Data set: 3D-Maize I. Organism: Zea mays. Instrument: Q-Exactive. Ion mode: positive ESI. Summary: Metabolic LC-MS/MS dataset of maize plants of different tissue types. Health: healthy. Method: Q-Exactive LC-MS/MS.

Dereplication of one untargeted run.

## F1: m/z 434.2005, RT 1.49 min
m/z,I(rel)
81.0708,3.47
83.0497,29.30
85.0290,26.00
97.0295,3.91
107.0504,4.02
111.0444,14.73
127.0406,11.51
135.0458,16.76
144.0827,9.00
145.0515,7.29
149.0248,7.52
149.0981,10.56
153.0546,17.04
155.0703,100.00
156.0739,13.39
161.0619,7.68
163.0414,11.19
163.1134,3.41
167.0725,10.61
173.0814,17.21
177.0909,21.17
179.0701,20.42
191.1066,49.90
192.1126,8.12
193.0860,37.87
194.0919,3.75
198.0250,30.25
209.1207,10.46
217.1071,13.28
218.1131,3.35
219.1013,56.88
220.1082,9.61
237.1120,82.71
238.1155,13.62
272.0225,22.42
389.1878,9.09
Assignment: Composition C19H32NO10+; not identified further. Confidence 0.95.
Peak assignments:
  237.1120 = C13H17O4+ (loss of C6H15NO6)
  219.1013 = C13H15O3+
  217.1071 = C10H17O5+
  209.1207 = C15H15N+•
  198.0250 = C4H8NO8+
  193.0860 = C11H13O3+
  191.1066 = C12H15O2+
  179.0701 = C10H11O3+
  177.0909 = C11H13O2+
  173.0814 = C8H13O4+
  167.0725 = C12H9N+•
  155.0703 = C8H11O3+
  153.0546 = C8H9O3+
  111.0444 = C6H7O2+
  85.0290 = C4H5O2+
  83.0497 = C5H7O+

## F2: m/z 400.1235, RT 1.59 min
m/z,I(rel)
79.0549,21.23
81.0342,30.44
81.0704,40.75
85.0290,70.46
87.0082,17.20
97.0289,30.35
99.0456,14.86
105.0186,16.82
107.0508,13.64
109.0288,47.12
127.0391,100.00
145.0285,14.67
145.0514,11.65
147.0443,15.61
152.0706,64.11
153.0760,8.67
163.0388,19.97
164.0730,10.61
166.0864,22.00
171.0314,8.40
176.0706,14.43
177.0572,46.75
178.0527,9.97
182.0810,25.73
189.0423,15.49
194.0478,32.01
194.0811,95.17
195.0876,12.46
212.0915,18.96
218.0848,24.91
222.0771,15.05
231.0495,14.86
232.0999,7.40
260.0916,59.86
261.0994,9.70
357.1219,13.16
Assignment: Composition C17H22NO10+; not identified further. Confidence 0.98.
Peak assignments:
  260.0916 = C14H14NO4+ (loss of C3H8O6)
  231.0495 = C9H11O7+ (loss of C8H11NO3)
  222.0771 = C11H12NO4+ (loss of C6H10O6)
  212.0915 = C10H14NO4+ (loss of C7H8O6)
  195.0876 = C7H15O6+
  194.0811 = C10H12NO3+
  189.0423 = C10H7NO3+•
  182.0810 = C9H12NO3+
  177.0572 = C13H7N+•
  176.0706 = C10H10NO2+
  166.0864 = C9H12NO2+
  163.0388 = C9H7O3+
  152.0706 = C8H10NO2+
  147.0443 = C9H7O2+
  145.0285 = C9H5O2+
  127.0391 = C6H7O3+
  109.0288 = C6H5O2+
  105.0186 = C3H5O4+
  97.0289 = C5H5O2+
  87.0082 = C3H3O3+
  85.0290 = C4H5O2+
  81.0704 = C6H9+
  81.0342 = C5H5O+
  79.0549 = C6H7+

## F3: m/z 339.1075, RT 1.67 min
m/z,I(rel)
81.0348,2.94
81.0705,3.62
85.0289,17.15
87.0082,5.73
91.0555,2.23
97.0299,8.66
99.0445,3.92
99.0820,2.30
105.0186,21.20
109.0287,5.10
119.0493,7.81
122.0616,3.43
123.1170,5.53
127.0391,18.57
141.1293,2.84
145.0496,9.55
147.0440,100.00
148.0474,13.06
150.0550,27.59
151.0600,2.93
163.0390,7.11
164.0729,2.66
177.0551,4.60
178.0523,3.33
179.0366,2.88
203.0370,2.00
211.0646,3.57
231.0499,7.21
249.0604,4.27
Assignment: Composition C16H19O8+; not identified further. Confidence 0.99.
Peak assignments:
  249.0604 = C9H13O8+ (loss of C7H6)
  231.0499 = C9H11O7+ (loss of C7H8O)
  177.0551 = C10H9O3+ (loss of C6H10O5)
  163.0390 = C9H7O3+ (loss of C7H12O5)
  147.0440 = C9H7O2+ (loss of C7H12O6)
  145.0496 = C6H9O4+ (loss of C10H10O4)
  127.0391 = C6H7O3+
  123.1170 = C9H15+
  119.0493 = C8H7O+
  109.0287 = C6H5O2+
  105.0186 = C3H5O4+
  87.0082 = C3H3O3+
  85.0289 = C4H5O2+

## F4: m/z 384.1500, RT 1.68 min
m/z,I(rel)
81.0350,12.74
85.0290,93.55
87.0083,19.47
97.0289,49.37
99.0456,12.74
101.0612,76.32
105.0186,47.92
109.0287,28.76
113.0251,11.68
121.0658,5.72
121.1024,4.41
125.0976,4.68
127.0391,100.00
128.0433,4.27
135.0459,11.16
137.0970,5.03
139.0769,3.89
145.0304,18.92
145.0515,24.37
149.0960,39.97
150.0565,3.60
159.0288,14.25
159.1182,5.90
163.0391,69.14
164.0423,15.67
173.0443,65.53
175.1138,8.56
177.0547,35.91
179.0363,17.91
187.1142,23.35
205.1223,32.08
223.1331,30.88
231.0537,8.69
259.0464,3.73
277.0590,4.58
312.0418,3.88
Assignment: Ion C14H26NO11+, likely [M+NH4]+ of C14H22O11; structure open. Confidence 0.96.
Peak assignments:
  223.1331 = C13H19O3+ (loss of CH7NO8)
  205.1223 = C13H17O2+ (loss of CH9NO9)
  177.0547 = C10H9O3+
  173.0443 = C7H9O5+
  163.0391 = C9H7O3+
  159.0288 = C6H7O5+
  149.0960 = C10H13O+
  137.0970 = C9H13O+
  127.0391 = C6H7O3+
  121.1024 = C9H13+
  121.0658 = C8H9O+
  109.0287 = C6H5O2+
  105.0186 = C3H5O4+
  97.0289 = C5H5O2+
  87.0083 = C3H3O3+
  85.0290 = C4H5O2+

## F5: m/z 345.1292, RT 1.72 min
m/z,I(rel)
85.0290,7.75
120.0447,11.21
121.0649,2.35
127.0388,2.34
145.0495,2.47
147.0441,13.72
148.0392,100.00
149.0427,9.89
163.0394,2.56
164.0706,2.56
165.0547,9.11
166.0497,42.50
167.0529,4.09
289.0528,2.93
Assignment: Level 3: related to the [M+NH4]+ ion of 3-[4-[(2S,3R,4S,5S,6R)-3,4,5-trihydroxy-6-(hydroxymethyl)oxan-2-yl]oxyphenyl]prop-2-enoic acid, O=C(O)C=Cc1ccc(OC2OC(CO)C(O)C(O)C2O)cc1, with +N -CH (+0.9952 Da). 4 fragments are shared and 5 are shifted. So [M+NH4]+ of C14H17NO8. The link is tentative.
Peak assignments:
  166.0497 = C8H8NO3+ (loss of C6H13NO5)
  165.0547 = C9H9O3+ (loss of C5H12N2O5)
  148.0392 = C8H6NO2+ (loss of C6H15NO6)
  147.0441 = C9H7O2+ (loss of C5H14N2O6)
  145.0495 = C6H9O4+
  127.0388 = C6H7O3+
  120.0447 = C7H6NO+
  85.0290 = C4H5O2+

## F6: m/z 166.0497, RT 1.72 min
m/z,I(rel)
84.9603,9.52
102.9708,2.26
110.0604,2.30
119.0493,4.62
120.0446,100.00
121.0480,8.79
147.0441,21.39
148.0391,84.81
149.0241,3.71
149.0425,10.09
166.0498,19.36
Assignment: Ion C8H8NO3+, likely [M+H]+ of C8H7NO3; structure open. Confidence 0.91.
Peak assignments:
  166.0498 = C8H8NO3+ (precursor)
  148.0391 = C8H6NO2+ (loss of H2O)
  120.0446 = C7H6NO+ (loss of CH2O2)

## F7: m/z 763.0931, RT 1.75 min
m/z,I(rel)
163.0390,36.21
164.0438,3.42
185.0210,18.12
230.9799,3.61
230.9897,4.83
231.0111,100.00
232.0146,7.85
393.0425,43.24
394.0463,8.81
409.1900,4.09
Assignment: Composition C30H28NaO22+; not identified further. Confidence 0.93.
Peak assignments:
  393.0425 = C15H14NaO11+
  231.0111 = C6H8NaO8+
  185.0210 = C9H6NaO3+
  163.0390 = C9H7O3+
Ranked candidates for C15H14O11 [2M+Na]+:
  30% 2-O-Caffeoylhydroxycitric acid, O=C(O)CC(O)(C(=O)O)C(OC(=O)C=Cc1ccc(O)c(O)c1)C(=O)O
  70% none of these

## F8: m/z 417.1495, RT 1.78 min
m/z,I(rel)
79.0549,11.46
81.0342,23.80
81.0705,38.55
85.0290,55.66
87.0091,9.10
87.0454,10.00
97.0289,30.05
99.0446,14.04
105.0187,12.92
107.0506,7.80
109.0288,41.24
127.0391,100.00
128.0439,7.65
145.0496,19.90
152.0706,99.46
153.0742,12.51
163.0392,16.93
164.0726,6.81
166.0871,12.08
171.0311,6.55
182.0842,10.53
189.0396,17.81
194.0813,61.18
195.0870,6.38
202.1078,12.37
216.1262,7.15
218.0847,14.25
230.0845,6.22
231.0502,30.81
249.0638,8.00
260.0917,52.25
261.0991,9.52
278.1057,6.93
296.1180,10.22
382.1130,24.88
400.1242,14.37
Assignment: Ion C17H25N2O10+, likely [M+NH4]+ of C17H21NO10; structure open. Confidence 0.95.
Peak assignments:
  400.1242 = C17H22NO10+ (loss of NH3)
  382.1130 = C17H20NO9+ (loss of H2O + NH3)
  260.0917 = C14H14NO4+ (loss of C3H11NO6)
  231.0502 = C9H11O7+ (loss of C8H14N2O3)
  218.0847 = C15H10N2+•
  202.1078 = C9H16NO4+
  194.0813 = C10H12NO3+
  189.0396 = C7H9O6+
  182.0842 = C12H10N2+•
  166.0871 = C9H12NO2+
  163.0392 = C9H7O3+
  152.0706 = C8H10NO2+
  145.0496 = C6H9O4+
  127.0391 = C6H7O3+
  109.0288 = C6H5O2+
  105.0187 = C3H5O4+
  99.0446 = C5H7O2+
  97.0289 = C5H5O2+
  85.0290 = C4H5O2+
  81.0705 = C6H9+
  81.0342 = C5H5O+
  79.0549 = C6H7+
Ranked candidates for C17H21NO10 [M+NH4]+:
  12% O=C(O)CC(=O)OCC1OC(N2C(=O)C3CC=CCC3C2=O)C(O)C(O)C1O (in silico)
  88% none of these

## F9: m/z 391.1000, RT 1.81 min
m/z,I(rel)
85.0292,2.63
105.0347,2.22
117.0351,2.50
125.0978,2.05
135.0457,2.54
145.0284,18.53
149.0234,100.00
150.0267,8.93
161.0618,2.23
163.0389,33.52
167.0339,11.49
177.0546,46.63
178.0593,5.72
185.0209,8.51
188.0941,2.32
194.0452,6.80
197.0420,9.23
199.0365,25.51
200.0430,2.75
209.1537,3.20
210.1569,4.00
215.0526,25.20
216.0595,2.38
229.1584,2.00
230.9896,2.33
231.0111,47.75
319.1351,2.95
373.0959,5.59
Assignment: [M+Na]+ of C17H20O9: 3-O-Feruloylquinic acid, COc1cc(C=CC(=O)OC2CC(O)(C(=O)O)CC(O)C2O)ccc1O, or an isomer much like it. Confidence 1.00.
Peak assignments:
  231.0111 = C6H8NaO8+ (loss of C11H12O)
  215.0526 = C7H12NaO6+ (loss of C10H8O3)
  199.0365 = C10H8NaO3+ (loss of C7H12O6)
  197.0420 = C7H10NaO5+ (loss of C10H10O4)
  185.0209 = C9H6NaO3+
  177.0546 = C10H9O3+
  167.0339 = C8H7O4+
  163.0389 = C9H7O3+
  149.0234 = C8H5O3+
  145.0284 = C9H5O2+
Ranked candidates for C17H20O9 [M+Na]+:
  36% 3-O-Feruloylquinic acid, COc1cc(C=CC(=O)OC2CC(O)(C(=O)O)CC(O)C2O)ccc1O
  9% 4-Feruloylquinic acid, COc1cc(C=CC(=O)OC2C(O)CC(O)(C(=O)O)CC2O)ccc1O
  4% COc1ccc(C=CC(=O)OC2C(O)CC(O)(C(=O)O)CC2O)cc1O
  3% COc1ccc(C=CC(=O)OC2CC(O)(C(=O)O)CC(O)C2O)cc1O
  48% none of these

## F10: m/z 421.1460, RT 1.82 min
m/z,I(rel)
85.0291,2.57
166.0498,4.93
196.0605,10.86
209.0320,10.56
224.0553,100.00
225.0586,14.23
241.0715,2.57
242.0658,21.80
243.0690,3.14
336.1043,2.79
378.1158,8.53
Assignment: Ion C16H25N2O11+, likely [M+NH4]+ of C16H21NO11; structure open. Confidence 0.97.
Peak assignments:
  242.0658 = C10H12NO6+ (loss of C6H13NO5)
  224.0553 = C10H10NO5+ (loss of C6H15NO6)
  209.0320 = C9H7NO5+•
  196.0605 = C9H10NO4+
  166.0498 = C8H8NO3+
Ranked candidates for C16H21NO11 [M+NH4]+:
  30% COc1ccc2c(c1OC)OC(OC1OC(CO)C(O)C(O)C1O)C(=O)N2O
  70% none of these

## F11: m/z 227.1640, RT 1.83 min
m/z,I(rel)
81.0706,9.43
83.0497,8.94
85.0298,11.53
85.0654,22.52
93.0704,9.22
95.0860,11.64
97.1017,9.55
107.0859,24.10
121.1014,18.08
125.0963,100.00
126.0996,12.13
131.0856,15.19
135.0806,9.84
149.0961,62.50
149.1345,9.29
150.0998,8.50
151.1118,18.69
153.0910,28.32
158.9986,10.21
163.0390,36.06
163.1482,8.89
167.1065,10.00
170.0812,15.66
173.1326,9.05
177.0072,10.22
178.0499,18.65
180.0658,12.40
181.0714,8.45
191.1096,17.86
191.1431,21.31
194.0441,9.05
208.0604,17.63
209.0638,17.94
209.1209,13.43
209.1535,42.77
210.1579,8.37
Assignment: Composition C13H23O3+; not identified further. Confidence 1.00.
Peak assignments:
  209.1535 = C13H21O2+ (loss of H2O)
  191.1431 = C13H19O+ (loss of 2 H2O)
  173.1326 = C13H17+ (loss of 3 H2O)
  167.1065 = C10H15O2+ (loss of C3H8O)
  163.1482 = C12H19+ (loss of CH2O2 + H2O)
  153.0910 = C9H13O2+ (loss of C4H10O)
  151.1118 = C10H15O+ (loss of C3H8O2)
  149.0961 = C10H13O+ (loss of C3H10O2)
  131.0856 = C10H11+ (loss of C3H12O3)
  125.0963 = C8H13O+ (loss of C5H10O2)
  121.1014 = C9H13+ (loss of C4H10O3)
  107.0859 = C8H11+ (loss of C5H12O3)
  97.1017 = C7H13+ (loss of C6H10O3)
  95.0860 = C7H11+ (loss of C6H12O3)
  93.0704 = C7H9+ (loss of C6H14O3)
  85.0654 = C5H9O+ (loss of C8H14O2)
  83.0497 = C5H7O+ (loss of C8H16O2)
  81.0706 = C6H9+ (loss of C7H14O3)

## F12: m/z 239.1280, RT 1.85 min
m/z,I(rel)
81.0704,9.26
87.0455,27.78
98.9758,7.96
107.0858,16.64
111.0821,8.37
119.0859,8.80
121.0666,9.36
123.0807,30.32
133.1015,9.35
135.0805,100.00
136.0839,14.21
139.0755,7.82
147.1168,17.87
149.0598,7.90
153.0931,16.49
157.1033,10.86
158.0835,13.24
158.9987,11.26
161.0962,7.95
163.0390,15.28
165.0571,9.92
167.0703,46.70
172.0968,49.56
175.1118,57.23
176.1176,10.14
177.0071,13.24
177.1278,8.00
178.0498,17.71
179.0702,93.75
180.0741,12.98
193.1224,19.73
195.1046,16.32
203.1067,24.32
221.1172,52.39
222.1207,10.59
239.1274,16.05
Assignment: Composition C13H19O4+; not identified further. Confidence 0.98.
Peak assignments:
  239.1274 = C13H19O4+ (precursor)
  221.1172 = C13H17O3+ (loss of H2O)
  203.1067 = C13H15O2+ (loss of 2 H2O)
  193.1224 = C12H17O2+ (loss of CH2O2)
  179.0702 = C10H11O3+ (loss of C3H8O)
  177.1278 = C12H17O+ (loss of CH2O3)
  175.1118 = C12H15O+ (loss of CH2O2 + H2O)
  167.0703 = C9H11O3+ (loss of C4H8O)
  161.0962 = C11H13O+ (loss of C2H6O3)
  149.0598 = C9H9O2+ (loss of C4H10O2)
  147.1168 = C11H15+ (loss of C2H4O4)
  139.0755 = C8H11O2+ (loss of C5H8O2)
  135.0805 = C9H11O+ (loss of C4H8O3)
  133.1015 = C10H13+ (loss of C3H6O4)
  123.0807 = C8H11O+ (loss of C5H8O3)
  119.0859 = C9H11+ (loss of C4H8O4)
  107.0858 = C8H11+ (loss of C5H8O4)
  81.0704 = C6H9+ (loss of C7H10O4)

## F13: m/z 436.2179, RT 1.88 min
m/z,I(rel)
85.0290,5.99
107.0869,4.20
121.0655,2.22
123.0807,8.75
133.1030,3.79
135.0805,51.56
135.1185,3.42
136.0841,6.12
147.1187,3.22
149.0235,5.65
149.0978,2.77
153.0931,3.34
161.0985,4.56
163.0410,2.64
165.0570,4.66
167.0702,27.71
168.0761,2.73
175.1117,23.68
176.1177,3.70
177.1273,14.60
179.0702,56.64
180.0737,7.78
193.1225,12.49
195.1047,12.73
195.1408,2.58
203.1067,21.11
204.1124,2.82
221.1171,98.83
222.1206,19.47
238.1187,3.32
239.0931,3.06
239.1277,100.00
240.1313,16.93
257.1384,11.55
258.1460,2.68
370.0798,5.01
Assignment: Ion C19H34NO10+, likely [M+NH4]+ of C19H30O10; structure open. Confidence 0.99.
Peak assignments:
  257.1384 = C13H21O5+ (loss of C6H13NO5)
  239.1277 = C13H19O4+ (loss of C6H15NO6)
  221.1171 = C13H17O3+
  203.1067 = C13H15O2+
  195.1047 = C14H13N+•
  193.1225 = C12H17O2+
  179.0702 = C10H11O3+
  177.1273 = C12H17O+
  175.1117 = C12H15O+
  167.0702 = C9H11O3+
  149.0235 = C8H5O3+
  135.0805 = C9H11O+
  123.0807 = C8H11O+
  85.0290 = C4H5O2+

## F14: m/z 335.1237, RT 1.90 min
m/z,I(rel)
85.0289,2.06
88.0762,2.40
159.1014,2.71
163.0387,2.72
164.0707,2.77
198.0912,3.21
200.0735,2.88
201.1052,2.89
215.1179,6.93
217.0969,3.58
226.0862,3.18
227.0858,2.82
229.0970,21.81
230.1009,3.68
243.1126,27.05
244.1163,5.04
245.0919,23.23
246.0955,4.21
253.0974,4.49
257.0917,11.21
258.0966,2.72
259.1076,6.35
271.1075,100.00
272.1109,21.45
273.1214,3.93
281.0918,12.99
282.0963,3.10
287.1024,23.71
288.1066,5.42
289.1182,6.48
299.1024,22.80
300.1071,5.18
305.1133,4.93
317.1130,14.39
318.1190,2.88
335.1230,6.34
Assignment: Composition C16H19N2O6+; not identified further. Confidence 0.99.
Peak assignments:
  335.1230 = C16H19N2O6+ (precursor)
  317.1130 = C16H17N2O5+ (loss of H2O)
  305.1133 = C15H17N2O5+ (loss of CH2O)
  299.1024 = C16H15N2O4+ (loss of 2 H2O)
  289.1182 = C15H17N2O4+ (loss of CH2O2)
  287.1024 = C15H15N2O4+ (loss of CH4O2)
  281.0918 = C16H13N2O3+ (loss of 3 H2O)
  271.1075 = C15H15N2O3+ (loss of CH2O2 + H2O)
  259.1076 = C14H15N2O3+ (loss of C2H4O3)
  257.0917 = C14H13N2O3+ (loss of C2H6O3)
  253.0974 = C15H13N2O2+ (loss of CH6O4)
  245.0919 = C13H13N2O3+ (loss of C3H6O3)
  243.1126 = C14H15N2O2+ (loss of C2H4O4)
  229.0970 = C13H13N2O2+ (loss of C3H6O4)
  215.1179 = C13H15N2O+ (loss of C3H4O5)

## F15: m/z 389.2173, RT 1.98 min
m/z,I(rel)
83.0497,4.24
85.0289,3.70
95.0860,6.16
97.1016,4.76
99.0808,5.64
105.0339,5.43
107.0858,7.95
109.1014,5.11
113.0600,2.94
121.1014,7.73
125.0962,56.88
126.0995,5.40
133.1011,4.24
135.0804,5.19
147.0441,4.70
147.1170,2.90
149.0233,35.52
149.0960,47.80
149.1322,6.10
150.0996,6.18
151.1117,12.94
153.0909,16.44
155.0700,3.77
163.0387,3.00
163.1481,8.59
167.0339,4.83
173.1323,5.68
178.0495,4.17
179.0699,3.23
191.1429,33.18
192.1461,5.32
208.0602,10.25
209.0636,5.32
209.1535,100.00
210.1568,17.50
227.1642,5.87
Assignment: Ion C19H33O8+, likely [M+H]+ of C19H32O8; structure open. Confidence 0.93.
Peak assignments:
  227.1642 = C13H23O3+ (loss of C6H10O5)
  209.1535 = C13H21O2+ (loss of C6H12O6)
  191.1429 = C13H19O+ (loss of C6H14O7)
  173.1323 = C13H17+
  167.0339 = C8H7O4+
  163.1481 = C12H19+
  153.0909 = C9H13O2+
  151.1117 = C10H15O+
  149.1322 = C11H17+
  149.0960 = C10H13O+
  149.0233 = C8H5O3+
  147.0441 = C9H7O2+
  135.0804 = C9H11O+
  133.1011 = C10H13+
  125.0962 = C8H13O+
  121.1014 = C9H13+
  109.1014 = C8H13+
  107.0858 = C8H11+
  105.0339 = C7H5O+
  99.0808 = C6H11O+
  97.1016 = C7H13+
  95.0860 = C7H11+
  83.0497 = C5H7O+

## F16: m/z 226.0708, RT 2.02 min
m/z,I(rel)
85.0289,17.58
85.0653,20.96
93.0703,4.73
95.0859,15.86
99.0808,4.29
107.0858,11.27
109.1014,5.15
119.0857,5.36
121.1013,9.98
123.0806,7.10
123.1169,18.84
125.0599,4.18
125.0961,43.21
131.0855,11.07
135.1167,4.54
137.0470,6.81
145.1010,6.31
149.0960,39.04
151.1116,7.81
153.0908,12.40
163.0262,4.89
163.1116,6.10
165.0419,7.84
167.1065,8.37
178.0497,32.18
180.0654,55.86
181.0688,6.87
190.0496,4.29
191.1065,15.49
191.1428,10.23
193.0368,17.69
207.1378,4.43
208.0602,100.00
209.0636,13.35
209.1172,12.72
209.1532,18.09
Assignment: Ion C10H12NO5+, likely [M+H]+ of C10H11NO5; structure open. Confidence 0.97.
Peak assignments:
  208.0602 = C10H10NO4+ (loss of H2O)
  193.0368 = C9H7NO4+•
  190.0496 = C10H8NO3+ (loss of 2 H2O)
  180.0654 = C9H10NO3+ (loss of CH2O2)
  178.0497 = C9H8NO3+ (loss of CH4O2)
  125.0599 = C7H9O2+ (loss of C3H3NO3)
  123.0806 = C8H11O+ (loss of C2HNO4)
  119.0857 = C9H11+ (loss of CHNO5)
  107.0858 = C8H11+ (loss of C2HNO5)
  95.0859 = C7H11+ (loss of C3HNO5)
  93.0703 = C7H9+ (loss of C3H3NO5)
  85.0653 = C5H9O+ (loss of C5H3NO4)
  85.0289 = C4H5O2+ (loss of C6H7NO3)
Ranked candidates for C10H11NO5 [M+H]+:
  35% HM2BOA, COc1ccc2c(c1OC)OC(O)C(=O)N2
  6% COc1c(CO)ccc2c1OC(O)C(=O)N2
  5% 7-amino-3-hydroxy-4,6-dimethoxy-3H-2-benzofuran-1-one, COc1cc(OC)c2c(c1N)C(=O)OC2O
  54% none of these

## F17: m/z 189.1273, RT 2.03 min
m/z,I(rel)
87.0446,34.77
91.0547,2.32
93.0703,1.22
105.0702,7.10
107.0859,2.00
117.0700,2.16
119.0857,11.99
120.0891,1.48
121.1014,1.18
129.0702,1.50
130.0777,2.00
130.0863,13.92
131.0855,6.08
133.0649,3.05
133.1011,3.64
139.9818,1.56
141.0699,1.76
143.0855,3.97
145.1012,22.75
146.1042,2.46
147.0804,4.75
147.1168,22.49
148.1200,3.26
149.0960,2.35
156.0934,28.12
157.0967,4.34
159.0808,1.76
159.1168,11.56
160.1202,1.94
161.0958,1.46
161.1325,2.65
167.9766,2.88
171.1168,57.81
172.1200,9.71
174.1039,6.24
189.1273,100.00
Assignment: Composition C13H17O+; not identified further. Confidence 1.00.
Peak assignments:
  189.1273 = C13H17O+ (precursor)
  174.1039 = C12H14O+•
  171.1168 = C13H15+ (loss of H2O)
  161.1325 = C12H17+ (loss of CO)
  159.1168 = C12H15+ (loss of CH2O)
  156.0934 = C12H12+•
  149.0960 = C10H13O+ (loss of C3H4)
  147.1168 = C11H15+ (loss of C2H2O)
  147.0804 = C10H11O+ (loss of C3H6)
  145.1012 = C11H13+ (loss of C2H4O)
  143.0855 = C11H11+ (loss of C2H6O)
  133.1011 = C10H13+ (loss of C3H4O)
  133.0649 = C9H9O+ (loss of C4H8)
  131.0855 = C10H11+ (loss of C3H6O)
  119.0857 = C9H11+ (loss of C4H6O)
  105.0702 = C8H9+ (loss of C5H8O)
  91.0547 = C7H7+ (loss of C6H10O)

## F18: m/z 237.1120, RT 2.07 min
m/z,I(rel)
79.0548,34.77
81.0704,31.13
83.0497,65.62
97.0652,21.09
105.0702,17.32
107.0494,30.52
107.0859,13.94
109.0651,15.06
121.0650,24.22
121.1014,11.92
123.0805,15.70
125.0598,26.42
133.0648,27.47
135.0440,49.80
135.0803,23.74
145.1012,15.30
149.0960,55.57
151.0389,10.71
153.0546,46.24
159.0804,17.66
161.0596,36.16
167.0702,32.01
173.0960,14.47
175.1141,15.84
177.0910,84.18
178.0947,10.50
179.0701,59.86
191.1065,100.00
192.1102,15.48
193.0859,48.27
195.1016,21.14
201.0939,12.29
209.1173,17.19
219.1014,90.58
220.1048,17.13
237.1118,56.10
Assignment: Composition C13H17O4+; not identified further. Confidence 1.00.
Peak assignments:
  237.1118 = C13H17O4+ (precursor)
  219.1014 = C13H15O3+ (loss of H2O)
  209.1173 = C12H17O3+ (loss of CO)
  195.1016 = C11H15O3+ (loss of C2H2O)
  193.0859 = C11H13O3+ (loss of C2H4O)
  191.1065 = C12H15O2+ (loss of CH2O2)
  179.0701 = C10H11O3+ (loss of C3H6O)
  177.0910 = C11H13O2+ (loss of C2H4O2)
  173.0960 = C12H13O+ (loss of CH2O2 + H2O)
  167.0702 = C9H11O3+ (loss of C4H6O)
  161.0596 = C10H9O2+ (loss of C3H8O2)
  159.0804 = C11H11O+ (loss of C2H6O3)
  153.0546 = C8H9O3+ (loss of C5H8O)
  151.0389 = C8H7O3+ (loss of C5H10O)
  149.0960 = C10H13O+ (loss of C3H4O3)
  145.1012 = C11H13+ (loss of C2H4O4)
  135.0803 = C9H11O+ (loss of C4H6O3)
  135.0440 = C8H7O2+ (loss of C5H10O2)
  133.0648 = C9H9O+ (loss of C4H8O3)
  125.0598 = C7H9O2+ (loss of C6H8O2)
  123.0805 = C8H11O+ (loss of C5H6O3)
  121.1014 = C9H13+ (loss of C4H4O4)
  121.0650 = C8H9O+ (loss of C5H8O3)
  109.0651 = C7H9O+ (loss of C6H8O3)
  107.0859 = C8H11+ (loss of C5H6O4)
  107.0494 = C7H7O+ (loss of C6H10O3)
  105.0702 = C8H9+ (loss of C5H8O4)
  97.0652 = C6H9O+ (loss of C7H8O3)
  83.0497 = C5H7O+ (loss of C8H10O3)
  81.0704 = C6H9+ (loss of C7H8O4)
  79.0548 = C6H7+ (loss of C7H10O4)
